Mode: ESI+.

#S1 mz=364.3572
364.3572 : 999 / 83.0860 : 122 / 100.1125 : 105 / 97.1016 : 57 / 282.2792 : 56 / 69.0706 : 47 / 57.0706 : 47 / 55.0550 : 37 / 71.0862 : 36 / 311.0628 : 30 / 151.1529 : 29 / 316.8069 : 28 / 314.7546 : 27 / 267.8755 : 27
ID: Ion formula C24H46NO+; adduct and structure open. RT = 13.1 min.
Peak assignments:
55.0550 C4H7+
57.0706 C4H9+
69.0706 C5H9+
71.0862 C5H11+
83.0860 C6H11+
97.1016 C7H13+
100.1125 C6H14N+
282.2792 C18H36NO+ loss of C6H10
364.3572 C24H46NO+ precursor

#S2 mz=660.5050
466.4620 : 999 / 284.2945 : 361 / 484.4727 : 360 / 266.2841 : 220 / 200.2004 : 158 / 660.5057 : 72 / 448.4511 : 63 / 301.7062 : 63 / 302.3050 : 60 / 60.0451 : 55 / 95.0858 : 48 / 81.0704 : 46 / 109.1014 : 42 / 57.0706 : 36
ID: C36H70NO9+; most likely C36H69NO9 as [M+H]+. No structure assigned. Likely class: Sphingolipids. RT = 13.1 min.
Structure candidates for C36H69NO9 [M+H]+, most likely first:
CCCCCCCCCCCCCCCC(O)C(COC1OC(C(=O)O)C(O)C(O)C1O)NC(=O)CCCCCCCCCCC (in silico) 20%
other 80%
Peak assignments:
60.0451 C2H6NO+
81.0704 C6H9+
95.0858 C7H11+
109.1014 C8H13+
200.2004 C12H26NO+
266.2841 C18H36N+
284.2945 C18H38NO+
448.4511 C30H58NO+
466.4620 C30H60NO2+ loss of C6H10O7
484.4727 C30H62NO3+ loss of C6H8O6
660.5057 C36H70NO9+ precursor

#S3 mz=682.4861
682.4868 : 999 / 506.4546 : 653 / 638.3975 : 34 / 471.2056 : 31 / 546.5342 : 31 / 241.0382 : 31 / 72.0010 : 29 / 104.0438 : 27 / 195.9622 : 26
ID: C36H69NNaO9+; most likely C36H69NO9 as [M+Na]+. No structure assigned. Likely class: Sphingolipids. Another ion of the same compound would help confirm this. RT = 13.2 min.
Peak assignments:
506.4546 C30H61NNaO3+ loss of C6H8O6
682.4868 C36H69NNaO9+ precursor

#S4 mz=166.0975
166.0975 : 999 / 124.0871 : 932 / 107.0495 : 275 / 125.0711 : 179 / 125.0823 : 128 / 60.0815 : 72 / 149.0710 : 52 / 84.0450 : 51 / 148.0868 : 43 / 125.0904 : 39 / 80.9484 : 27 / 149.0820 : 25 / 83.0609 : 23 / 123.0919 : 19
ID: C8H12N3O+; most likely C8H11N3O as [M+H]+. No structure assigned. RT = 13.2 min.
Structure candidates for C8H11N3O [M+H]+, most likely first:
N-(2,5-dimethylpyrimidin-4-yl)acetamide, CC(=O)Nc1nc(C)ncc1C (in silico) 9%
CC(=O)Nc1cnc(C)nc1C (in silico) 4%
CC(=O)Nc1nc(C)cnc1C (in silico) 4%
other 83%
Peak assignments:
84.0450 C4H6NO+ loss of C4H6N2
107.0495 C7H7O+ loss of CH5N3
124.0871 C6H10N3+ loss of C2H2O
125.0711 C6H9N2O+ loss of C2H3N
148.0868 C8H10N3+ loss of H2O
149.0710 C8H9N2O+ loss of NH3
166.0975 C8H12N3O+ precursor

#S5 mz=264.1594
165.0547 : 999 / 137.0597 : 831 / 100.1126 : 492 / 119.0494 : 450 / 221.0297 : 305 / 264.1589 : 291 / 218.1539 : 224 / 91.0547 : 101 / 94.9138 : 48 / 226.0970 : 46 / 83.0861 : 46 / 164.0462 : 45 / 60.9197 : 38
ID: C15H22NO3+; most likely C15H21NO3 as [M+H]+. No structure assigned. Likely class: Carboxylic acids and derivatives. RT = 13.2 min.
Structure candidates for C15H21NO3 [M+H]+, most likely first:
2-(cyclohexylamino)-2-(4-hydroxyphenyl)propanoic acid, CC(NC1CCCCC1)(C(=O)O)c1ccc(O)cc1 21%
other 79%
Peak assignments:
83.0861 C6H11+ loss of C9H11NO3
91.0547 C7H7+ loss of C8H15NO3
100.1126 C6H14N+ loss of C9H8O3
119.0494 C8H7O+ loss of C7H15NO2
137.0597 C8H9O2+ loss of C7H13NO
165.0547 C9H9O3+ loss of C6H13N
218.1539 C14H20NO+ loss of CH2O2
264.1589 C15H22NO3+ precursor

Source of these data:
Source given for the study: environmental samples
Preparation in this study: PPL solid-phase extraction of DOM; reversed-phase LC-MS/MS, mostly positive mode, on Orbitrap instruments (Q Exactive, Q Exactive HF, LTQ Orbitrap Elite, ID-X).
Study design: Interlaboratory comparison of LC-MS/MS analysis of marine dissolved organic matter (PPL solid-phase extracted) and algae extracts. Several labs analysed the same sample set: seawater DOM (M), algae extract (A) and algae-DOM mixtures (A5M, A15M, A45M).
Method: laboratory 8
Extract: PPL solid-phase extraction
Material: algae extract 15% in marine DOM
Title: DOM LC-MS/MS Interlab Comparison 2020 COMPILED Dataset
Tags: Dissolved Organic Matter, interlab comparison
